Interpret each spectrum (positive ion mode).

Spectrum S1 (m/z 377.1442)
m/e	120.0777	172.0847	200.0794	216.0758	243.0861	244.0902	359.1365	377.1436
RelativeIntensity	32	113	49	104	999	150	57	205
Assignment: Riboflavin, Cc1cc2nc3c(=O)[nH]c(=O)nc-3n(CC(O)C(O)C(O)CO)c2cc1C; C17H20N4O6, [M+H]+. No standard was run. Class: Pteridines and derivatives. Retention time: 162 s.
Structure candidates for C17H20N4O6 [M+H]+, most likely first: Riboflavin, Cc1cc2nc3c(=O)[nH]c(=O)nc-3n(CC(O)C(O)C(O)CO)c2cc1C (0.92) | other (0.08)

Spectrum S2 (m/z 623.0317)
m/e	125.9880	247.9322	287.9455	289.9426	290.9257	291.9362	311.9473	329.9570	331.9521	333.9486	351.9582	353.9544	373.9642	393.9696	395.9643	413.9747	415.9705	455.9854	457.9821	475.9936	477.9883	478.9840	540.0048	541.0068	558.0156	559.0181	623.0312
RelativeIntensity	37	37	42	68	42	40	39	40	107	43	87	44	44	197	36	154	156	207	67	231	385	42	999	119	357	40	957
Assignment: Not annotated. Retention time: 163 s.

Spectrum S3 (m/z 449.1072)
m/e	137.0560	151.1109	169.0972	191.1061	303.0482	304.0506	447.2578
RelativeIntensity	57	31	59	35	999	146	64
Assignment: The ion is C21H21O11+. Retention time: 202 s.

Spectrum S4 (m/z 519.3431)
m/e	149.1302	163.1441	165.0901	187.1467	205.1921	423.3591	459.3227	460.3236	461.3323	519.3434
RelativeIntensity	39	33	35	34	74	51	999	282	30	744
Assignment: The ion is C32H48NaO4+. Another ion of the same compound would help confirm this. Retention time: 483 s.

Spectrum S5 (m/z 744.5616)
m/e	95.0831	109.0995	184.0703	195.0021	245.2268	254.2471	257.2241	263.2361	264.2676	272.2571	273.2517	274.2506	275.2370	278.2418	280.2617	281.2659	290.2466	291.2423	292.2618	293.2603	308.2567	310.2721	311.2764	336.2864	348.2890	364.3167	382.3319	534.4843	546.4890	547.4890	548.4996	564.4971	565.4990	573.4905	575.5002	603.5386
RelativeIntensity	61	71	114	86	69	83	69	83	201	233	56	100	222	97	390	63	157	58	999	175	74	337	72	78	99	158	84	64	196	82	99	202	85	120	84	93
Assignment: The ion is C41H78NO10+. Class: Sphingolipids. Retention time: 490 s.

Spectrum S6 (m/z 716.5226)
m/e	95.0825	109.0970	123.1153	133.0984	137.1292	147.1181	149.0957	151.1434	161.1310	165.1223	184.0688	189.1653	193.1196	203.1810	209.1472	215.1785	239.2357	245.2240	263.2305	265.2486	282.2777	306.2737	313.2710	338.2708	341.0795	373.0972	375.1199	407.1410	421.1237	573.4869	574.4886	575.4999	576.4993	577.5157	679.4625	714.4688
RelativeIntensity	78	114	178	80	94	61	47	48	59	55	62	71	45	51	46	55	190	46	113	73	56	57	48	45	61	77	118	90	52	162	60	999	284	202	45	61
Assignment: The ion is C39H75NO8P+. Class: Glycerophospholipids. Retention time: 493 s.

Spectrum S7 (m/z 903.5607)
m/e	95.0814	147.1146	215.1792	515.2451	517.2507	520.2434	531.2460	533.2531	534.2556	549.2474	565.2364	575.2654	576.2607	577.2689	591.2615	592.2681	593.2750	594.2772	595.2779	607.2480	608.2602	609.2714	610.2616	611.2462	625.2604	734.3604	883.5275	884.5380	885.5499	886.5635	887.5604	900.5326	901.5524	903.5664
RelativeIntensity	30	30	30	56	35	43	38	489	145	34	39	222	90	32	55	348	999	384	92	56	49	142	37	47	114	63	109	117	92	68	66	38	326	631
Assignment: Likely formula C55H74N4O7 ([M+H]+, ion C55H75N4O7+). Class: Tetrapyrroles and derivatives. Retention time: 566 s.

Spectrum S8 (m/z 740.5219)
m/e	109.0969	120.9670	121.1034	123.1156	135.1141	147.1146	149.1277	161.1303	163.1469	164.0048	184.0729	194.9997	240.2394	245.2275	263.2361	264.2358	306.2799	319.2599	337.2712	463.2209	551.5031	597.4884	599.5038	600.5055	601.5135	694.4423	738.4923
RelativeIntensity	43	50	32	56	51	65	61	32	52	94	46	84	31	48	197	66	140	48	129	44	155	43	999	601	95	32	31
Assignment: Fragments are those of a phosphatidylethanolamine. Mass fits PE 36:4, C41H74NO8P, as [M+H]+. Retention time: 732 s.

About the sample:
Organism: Atta texana
Instrument: maXis
Extract: dichloromethane-methanol (2:1)
Material: fungus garden
Setting: fungus garden layer A
Method: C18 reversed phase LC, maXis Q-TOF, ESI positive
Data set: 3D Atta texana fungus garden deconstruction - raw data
